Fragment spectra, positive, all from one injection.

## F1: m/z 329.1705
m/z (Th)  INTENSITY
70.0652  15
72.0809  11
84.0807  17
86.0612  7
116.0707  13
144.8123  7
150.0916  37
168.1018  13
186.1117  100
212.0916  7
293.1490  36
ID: Ion C15H25N2O6+, likely [M+H]+ of C15H24N2O6; structure open. Likely class: Carboxylic acids and derivatives. RT 0.7 min.
Fragment ions: 70.0652: C4H8N+ | 72.0809: C4H10N+ | 84.0807: C5H10N+ | 116.0707: C5H10NO2+ | 150.0916: C9H12NO+ | 168.1018: C9H14NO2+ | 186.1117: C9H16NO3+ | 212.0916: C10H14NO4+ | 293.1490: C15H21N2O4+ (2 H2O lost)

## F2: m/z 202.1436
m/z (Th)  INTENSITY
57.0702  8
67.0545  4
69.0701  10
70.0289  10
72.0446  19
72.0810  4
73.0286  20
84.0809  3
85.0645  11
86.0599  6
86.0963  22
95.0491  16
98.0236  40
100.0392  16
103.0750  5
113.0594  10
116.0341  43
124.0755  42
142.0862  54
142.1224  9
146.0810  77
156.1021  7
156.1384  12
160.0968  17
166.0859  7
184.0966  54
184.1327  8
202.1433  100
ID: Ion C10H20NO3+, likely [M+H]+ of C10H19NO3; structure open. RT 0.6 min.
Fragment ions: 57.0702: C4H9+ | 67.0545: C5H7+ | 69.0701: C5H9+ | 70.0289: C3H4NO+ | 72.0446: C3H6NO+ | 72.0810: C4H10N+ | 73.0286: C3H5O2+ | 84.0809: C5H10N+ | 85.0645: C5H9O+ | 86.0599: C4H8NO+ | 86.0963: C5H12N+ | 95.0491: C6H7O+ | 98.0236: C4H4NO2+ | 100.0392: C4H6NO2+ | 103.0750: C5H11O2+ (C5H9NO lost) | 113.0594: C6H9O2+ (C4H11NO lost) | 116.0341: C4H6NO3+ (C6H14 lost) | 124.0755: C7H10NO+ (C3H10O2 lost) | 142.0862: C7H12NO2+ (C3H8O lost) | 142.1224: C8H16NO+ (C2H4O2 lost) | 146.0810: C6H12NO3+ (C4H8 lost) | 156.1021: C8H14NO2+ (C2H6O lost) | 156.1384: C9H18NO+ (CH2O2 lost) | 160.0968: C7H14NO3+ (C3H6 lost) | 184.1327: C10H18NO2+ (H2O lost) | 202.1433: C10H20NO3+ (precursor)

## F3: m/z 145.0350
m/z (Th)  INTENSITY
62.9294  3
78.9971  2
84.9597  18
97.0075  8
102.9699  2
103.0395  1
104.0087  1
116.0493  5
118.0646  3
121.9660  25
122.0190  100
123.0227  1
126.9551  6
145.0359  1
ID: Unassigned. RT 1.7 min.

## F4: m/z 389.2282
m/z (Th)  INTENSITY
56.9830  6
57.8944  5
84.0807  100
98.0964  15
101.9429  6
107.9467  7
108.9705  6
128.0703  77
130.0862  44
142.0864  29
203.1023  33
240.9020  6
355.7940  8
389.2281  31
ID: Ion C18H33N2O7+, likely [M+H]+ of C18H32N2O7; structure open. Likely class: Carboxylic acids and derivatives. RT 1.9 min.
Fragment ions: 84.0807: C5H10N+ | 98.0964: C6H12N+ | 128.0703: C6H10NO2+ | 130.0862: C6H12NO2+ | 142.0864: C7H12NO2+ | 203.1023: C8H15N2O4+ | 389.2281: C18H33N2O7+ (precursor)

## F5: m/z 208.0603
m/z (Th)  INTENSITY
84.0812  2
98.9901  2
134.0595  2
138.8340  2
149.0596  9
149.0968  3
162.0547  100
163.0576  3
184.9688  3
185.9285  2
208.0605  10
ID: Ion C10H10NO4+, likely [M+H]+ of C10H9NO4; structure open. RT 2.0 min.
Fragment ions: 149.0596: C9H9O2+ (CHNO2 lost) | 162.0547: C9H8NO2+ (CH2O2 lost) | 208.0605: C10H10NO4+ (precursor)

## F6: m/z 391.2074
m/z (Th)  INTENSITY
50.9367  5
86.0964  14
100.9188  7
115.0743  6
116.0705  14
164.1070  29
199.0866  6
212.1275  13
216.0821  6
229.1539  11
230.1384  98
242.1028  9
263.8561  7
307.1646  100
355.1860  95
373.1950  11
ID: Ion C17H31N2O8+, likely [M+H]+ of C17H30N2O8; structure open. Likely class: Carboxylic acids and derivatives. RT 1.2 min.
Candidates for C17H30N2O8 [M+H]+, with the chance of each: 0.15 CC(C)CC(NCC(=O)C(O)C(O)C(O)CO)C(=O)N1CCCC1C(=O)O (in silico) | 0.85 something else
Fragment ions: 86.0964: C5H12N+ | 115.0743: C6H11O2+ | 116.0705: C5H10NO2+ | 164.1070: C10H14NO+ | 199.0866: C12H11N2O+ | 212.1275: C11H18NO3+ | 229.1539: C11H21N2O3+ | 230.1384: C11H20NO4+ | 242.1028: C11H16NO5+ | 307.1646: C16H23N2O4+ (CH8O4 lost) | 355.1860: C17H27N2O6+ (2 H2O lost) | 373.1950: C17H29N2O7+ (H2O lost)

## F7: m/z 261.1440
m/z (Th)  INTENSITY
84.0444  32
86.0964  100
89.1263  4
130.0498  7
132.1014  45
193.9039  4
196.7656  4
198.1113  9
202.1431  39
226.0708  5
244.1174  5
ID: [M+H]+, C11H20N2O5, CC(C)CC(NC(=O)CCC(N)C(=O)O)C(=O)O, gamma-Glutamylleucine [level 2] No standard was run, so an isomer is possible. Class: Organic acids and derivatives > Carboxylic acids and derivatives. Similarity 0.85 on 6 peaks. RT 1.0 min.
Fragment ions: 84.0444: C4H6NO+ | 86.0964: C5H12N+ | 130.0498: C5H8NO3+ | 132.1014: C6H14NO2+ | 198.1113: C10H16NO3+ (CH5NO2 lost) | 244.1174: C11H18NO5+ (NH3 lost)

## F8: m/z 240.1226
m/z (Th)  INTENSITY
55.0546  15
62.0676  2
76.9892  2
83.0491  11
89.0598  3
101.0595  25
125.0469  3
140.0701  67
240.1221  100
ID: The ion is C12H18NO4+. RT 1.0 min.
Fragment ions: 55.0546: C4H7+ | 83.0491: C5H7O+ | 89.0598: C4H9O2+ | 101.0595: C5H9O2+ | 140.0701: C7H10NO2+ | 240.1221: C12H18NO4+ (precursor)

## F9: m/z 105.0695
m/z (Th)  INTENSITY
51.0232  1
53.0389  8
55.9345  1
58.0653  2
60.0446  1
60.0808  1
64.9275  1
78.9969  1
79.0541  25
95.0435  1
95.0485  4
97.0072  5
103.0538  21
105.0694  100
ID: The ion is C8H9+. RT 0.7 min.
Fragment ions: 53.0389: C4H5+ (C4H4 lost) | 79.0541: C6H7+ (C2H2 lost) | 105.0694: C8H9+ (precursor)

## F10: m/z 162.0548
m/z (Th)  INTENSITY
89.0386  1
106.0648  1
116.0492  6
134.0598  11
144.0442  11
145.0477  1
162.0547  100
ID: Ion C9H8NO2+, likely [M+H]+ of C9H7NO2; structure open. Likely class: Quinolines and derivatives. RT 1.6 min.
Candidates for C9H7NO2 [M+H]+, with the chance of each: 0.06 Quinoline-4,8-diol, Oc1ccnc2c(O)cccc12 | 0.05 quinoline-2,6-diol, Oc1ccc2nc(O)ccc2c1 | 0.04 1,5-isoquinolinediol, O=c1[nH]ccc2c(O)cccc12 | 0.04 4,6-Dihydroxyquinoline, O=c1cc[nH]c2ccc(O)cc12 | 0.81 something else
Fragment ions: 89.0386: C7H5+ (C2H3NO2 lost) | 106.0648: C7H8N+ (C2O2 lost) | 116.0492: C8H6N+ (CH2O2 lost) | 134.0598: C8H8NO+ (CO lost) | 144.0442: C9H6NO+ (H2O lost) | 162.0547: C9H8NO2+ (precursor)

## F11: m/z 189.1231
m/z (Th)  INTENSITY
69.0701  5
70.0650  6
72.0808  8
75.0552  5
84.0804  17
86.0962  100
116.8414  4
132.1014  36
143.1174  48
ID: Ion C8H17N2O3+, likely [M+H]+ of C8H16N2O3; structure open. Likely class: Carboxylic acids and derivatives. RT 0.6 min.
Candidates for C8H16N2O3 [M+H]+, with the chance of each: 0.15 Gly-Ile, CCC(C)C(NC(=O)CN)C(=O)O | 0.12 Gly-Leu, CC(C)CC(NC(=O)CN)C(=O)O | 0.73 something else
Fragment ions: 69.0701: C5H9+ | 70.0650: C4H8N+ | 72.0808: C4H10N+ | 75.0552: C2H7N2O+ | 84.0804: C5H10N+ | 86.0962: C5H12N+ | 132.1014: C6H14NO2+ (C2H3NO lost) | 143.1174: C7H15N2O+ (CH2O2 lost)

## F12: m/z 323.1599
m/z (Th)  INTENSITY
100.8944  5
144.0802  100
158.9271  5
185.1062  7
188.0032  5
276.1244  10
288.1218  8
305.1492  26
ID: Ion C16H23N2O5+, likely [M+H]+ of C16H22N2O5; structure open. RT 1.1 min.
Candidates for C16H22N2O5 [M+H]+, with the chance of each: 0.07 OCC1OC(O)C(NCCc2c[nH]c3ccccc23)C(O)C1O (in silico) | 0.06 NCCc1cn(C2OC(CO)C(O)C(O)C2O)c2ccccc12 | 0.03 OCC1OC(NCCc2c[nH]c3ccccc23)C(O)C(O)C1O (in silico) | 0.84 something else
Fragment ions: 144.0802: C10H10N+ | 185.1062: C12H13N2+ | 288.1218: C16H18NO4+ (H2O + NH3 lost) | 305.1492: C16H21N2O4+ (H2O lost)

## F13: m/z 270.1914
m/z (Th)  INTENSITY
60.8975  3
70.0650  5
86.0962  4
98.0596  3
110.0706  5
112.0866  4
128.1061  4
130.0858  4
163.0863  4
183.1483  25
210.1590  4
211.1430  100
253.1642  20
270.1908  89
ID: Ion C12H24N5O2+, likely [M+H]+ of C12H23N5O2; structure open. Likely class: Carboxylic acids and derivatives. RT 0.7 min.
Candidates for C12H23N5O2 [M+H]+, with the chance of each: 0.44 cyclo(L-Leu-Arg), CC(C)CC1NC(=O)C(CCCNC(=N)N)NC1=O | 0.07 CCC(C)C1NC(=O)C(CCCNC(=N)N)NC1=O (in silico) | 0.49 something else
Fragment ions: 70.0650: C4H8N+ | 110.0706: C5H8N3+ | 112.0866: C5H10N3+ | 183.1483: C10H19N2O+ (C2H5N3O lost) | 210.1590: C11H20N3O+ (CH4N2O lost) | 211.1430: C11H19N2O2+ (CH5N3 lost) | 270.1908: C12H24N5O2+ (precursor)

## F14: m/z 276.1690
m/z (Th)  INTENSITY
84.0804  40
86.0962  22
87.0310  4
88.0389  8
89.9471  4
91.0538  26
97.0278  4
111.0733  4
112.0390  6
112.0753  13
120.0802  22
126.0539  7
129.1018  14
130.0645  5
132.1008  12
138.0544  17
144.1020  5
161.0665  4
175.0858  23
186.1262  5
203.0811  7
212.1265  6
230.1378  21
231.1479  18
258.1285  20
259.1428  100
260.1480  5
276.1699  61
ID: The ion is C15H22N3O2+. Likely class: Carboxylic acids and derivatives. RT 0.6 min.
Candidates for C15H21N3O2 [M+H]+, with the chance of each: 0.41 3-(4-aminobutyl)-6-benzylpiperazine-2,5-dione, NCCCCC1NC(=O)C(Cc2ccccc2)NC1=O | 0.59 something else
Fragment ions: 84.0804: C5H10N+ | 86.0962: C5H12N+ | 88.0389: C3H6NO2+ | 91.0538: C7H7+ | 97.0278: C5H5O2+ | 112.0390: C5H6NO2+ | 112.0753: C6H10NO+ | 120.0802: C8H10N+ | 126.0539: C6H8NO2+ | 129.1018: C6H13N2O+ | 130.0645: C9H8N+ | 132.1008: C6H14NO2+ | 138.0544: C7H8NO2+ | 144.1020: C7H14NO2+ | 175.0858: C10H11N2O+ | 203.0811: C11H11N2O2+ (C4H11N lost) | 231.1479: C14H19N2O+ (CH3NO lost) | 259.1428: C15H19N2O2+ (NH3 lost) | 276.1699: C15H22N3O2+ (precursor)

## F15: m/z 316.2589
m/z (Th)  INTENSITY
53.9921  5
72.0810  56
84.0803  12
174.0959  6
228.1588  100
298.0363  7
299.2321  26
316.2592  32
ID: Ion C16H34N3O3+, likely [M+H]+ of C16H33N3O3; structure open. RT 1.0 min.
Candidates for C16H33N3O3 [M+H]+, with the chance of each: 0.14 NCCCCNCCCNC(=O)CCCCCCCC(=O)O (in silico) | 0.06 NCCCNCCCCNC(=O)CCCCCCCC(=O)O (in silico) | 0.80 something else
Fragment ions: 72.0810: C4H10N+ | 84.0803: C5H10N+ | 228.1588: C12H22NO3+ (C4H12N2 lost) | 299.2321: C16H31N2O3+ (NH3 lost) | 316.2592: C16H34N3O3+ (precursor)

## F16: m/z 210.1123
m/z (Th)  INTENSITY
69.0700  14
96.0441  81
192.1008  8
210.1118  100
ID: Ion C11H16NO3+, likely [M+H]+ of C11H15NO3; structure open. RT 1.2 min.
Candidates for C11H15NO3 [M+H]+, with the chance of each: 0.07 CN1C(=O)C2(C)C3CCC(O3)C2(C)C1=O | 0.05 2-pyridin-3-yloxyhexanoic acid, CCCCC(Oc1cccnc1)C(=O)O | 0.03 6-pyridin-3-yloxyhexanoic acid, O=C(O)CCCCCOc1cccnc1 | 0.85 something else
Fragment ions: 69.0700: C5H9+ | 96.0441: C5H6NO+ | 192.1008: C11H14NO2+ (H2O lost) | 210.1118: C11H16NO3+ (precursor)

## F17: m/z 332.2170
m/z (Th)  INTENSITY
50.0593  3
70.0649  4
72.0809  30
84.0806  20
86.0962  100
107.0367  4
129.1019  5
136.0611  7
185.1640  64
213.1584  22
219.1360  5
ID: Ion C15H30N3O5+, likely [M+H]+ of C15H29N3O5; structure open. RT 0.7 min.
Candidates for C15H29N3O5 [M+H]+, with the chance of each: 0.09 Leu-Val-Thr, CC(C)CC(N)C(=O)NC(C(=O)NC(C(=O)O)C(C)O)C(C)C | 0.03 Ile-Val-Thr, CCC(C)C(N)C(=O)NC(C(=O)NC(C(=O)O)C(C)O)C(C)C | 0.88 something else
Fragment ions: 70.0649: C4H8N+ | 72.0809: C4H10N+ | 84.0806: C5H10N+ | 86.0962: C5H12N+ | 129.1019: C6H13N2O+ | 136.0611: C4H10NO4+ | 185.1640: C10H21N2O+

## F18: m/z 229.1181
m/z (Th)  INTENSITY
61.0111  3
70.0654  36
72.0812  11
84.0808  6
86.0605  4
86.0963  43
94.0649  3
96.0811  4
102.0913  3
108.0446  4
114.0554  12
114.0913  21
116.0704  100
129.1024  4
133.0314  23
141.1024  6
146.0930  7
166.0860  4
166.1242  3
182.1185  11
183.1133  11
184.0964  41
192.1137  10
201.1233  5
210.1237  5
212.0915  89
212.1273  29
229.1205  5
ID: Ion C10H17N2O4+, likely [M+H]+ of C10H16N2O4; structure open. Likely class: Carboxylic acids and derivatives. RT 0.6 min.
Candidates for C10H16N2O4 [M+H]+, with the chance of each: 0.43 CC(CC(N)=O)C(=O)N1CCCC1C(=O)O | 0.06 Hydroxyprolyl-Proline, O=C(O)C1CCCN1C(=O)C1CC(O)CN1 | 0.04 NC(=O)CCCC(=O)N1CCCC1C(=O)O (in silico) | 0.03 1-[(2S)-2-acetamidopropanoyl]pyrrolidine-2-carboxylic acid, CC(=O)NC(C)C(=O)N1CCCC1C(=O)O | 0.44 something else
Fragment ions: 70.0654: C4H8N+ | 72.0812: C4H10N+ | 84.0808: C5H10N+ | 86.0963: C5H12N+ | 114.0554: C5H8NO2+ | 114.0913: C6H12NO+ | 116.0704: C5H10NO2+ | 141.1024: C7H13N2O+ (C3H4O3 lost) | 183.1133: C9H15N2O2+ (CH2O2 lost) | 184.0964: C9H14NO3+ (CH3NO lost) | 201.1233: C9H17N2O3+ (CO lost) | 212.0915: C10H14NO4+ (NH3 lost) | 229.1205: C10H17N2O4+ (precursor)

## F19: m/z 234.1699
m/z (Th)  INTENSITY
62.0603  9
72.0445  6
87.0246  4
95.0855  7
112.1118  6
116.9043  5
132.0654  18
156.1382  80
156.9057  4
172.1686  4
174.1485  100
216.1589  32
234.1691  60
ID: Ion C11H24NO4+, likely [M+H]+ of C11H23NO4; structure open. RT 1.9 min.
Candidates for C11H23NO4 [M+H]+, with the chance of each: 0.10 CCCCCC(O)C(CC(=O)O)NCCO (in silico) | 0.90 something else
Fragment ions: 62.0603: C2H8NO+ | 72.0445: C3H6NO+ | 95.0855: C7H11+ | 112.1118: C7H14N+ | 132.0654: C5H10NO3+ | 156.1382: C9H18NO+ (C2H6O3 lost) | 174.1485: C9H20NO2+ (C2H4O2 lost) | 216.1589: C11H22NO3+ (H2O lost) | 234.1691: C11H24NO4+ (precursor)

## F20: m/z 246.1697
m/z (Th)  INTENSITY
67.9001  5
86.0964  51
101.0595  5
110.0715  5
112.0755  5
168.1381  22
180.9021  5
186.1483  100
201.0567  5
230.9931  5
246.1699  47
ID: The ion is C12H24NO4+. Likely class: Carboxylic acids and derivatives. RT 2.0 min.
Fragment ions: 86.0964: C5H12N+ | 101.0595: C5H9O2+ | 112.0755: C6H10NO+ | 168.1381: C10H18NO+ (C2H6O3 lost) | 186.1483: C10H20NO2+ (C2H4O2 lost) | 246.1699: C12H24NO4+ (precursor)

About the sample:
Sample origin: Mus musculus
Instrument: Q Exactive
Latitude and longitude as deposited: 42.06 N, 87.67 W
Extract: methanol-water (1:1)
Method: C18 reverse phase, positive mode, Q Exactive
Material: stool
Strain: C57BL/6N
Time: surgery
Treatment: MV
Sleep: sleep deprivation
Dataset: ONR Primary - Stool
MassIVE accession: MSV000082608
